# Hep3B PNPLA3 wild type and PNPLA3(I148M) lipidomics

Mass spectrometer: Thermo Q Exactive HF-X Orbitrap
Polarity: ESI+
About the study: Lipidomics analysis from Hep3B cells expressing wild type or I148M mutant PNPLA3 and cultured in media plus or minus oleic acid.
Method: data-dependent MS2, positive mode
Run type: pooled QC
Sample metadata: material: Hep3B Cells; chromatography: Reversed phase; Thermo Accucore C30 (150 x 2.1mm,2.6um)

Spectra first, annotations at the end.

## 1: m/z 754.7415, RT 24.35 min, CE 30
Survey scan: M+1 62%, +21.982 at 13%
74.0969 60 C4H12N+
83.0860 33 C6H11+
147.1166 49 C11H15+
161.1324 56 C12H17+
302.7788 51
302.7996 78
369.3511 100
381.3836 26
702.6810 44
741.2706 29
## 2: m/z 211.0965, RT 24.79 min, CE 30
62.0840 3
91.0546 7 C7H7+
105.0337 31 C7H5O+
123.0804 19 C8H11O+
149.0595 100 C9H9O2+
151.0752 12 C9H11O2+
151.1115 4
153.0907 16 C9H13O2+
169.0859 3
193.1222 4
## 3: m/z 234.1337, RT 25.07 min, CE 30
62.0074 23
73.0289 100 C3H5O2+
155.0698 21 C8H11O3+
167.0708 17 C9H11O3+
173.0804 31 C8H13O4+
188.0915 87 C8H14NO4+
208.9914 15
213.1277 61
213.1403 29
217.1072 77 C10H17O5+
## 4: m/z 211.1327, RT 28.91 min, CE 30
91.9805 19
103.1273 19
105.0338 40 C7H5O+
123.0801 20 C8H11O+
128.0192 41
146.0298 20
147.0498 20
149.0596 100 C9H9O2+
151.0750 24 C9H11O2+
211.1325 49 C12H19O3+ precursor

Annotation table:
1 (754.7415): The ion is best explained as C51H96NO2+.
2 (211.0965): Ion C11H15O4+, likely [M+H]+ of C11H14O4; structure open. Class: Benzene and substituted derivatives.
Possible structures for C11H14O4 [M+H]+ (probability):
2-(2-Hydroxyethoxy)ethyl benzoate, O=C(OCCOCCO)c1ccccc1 0.50
something else 0.50
3 (234.1337): The ion is C10H20NO5+.
4 (211.1327): The ion is C12H19O3+.
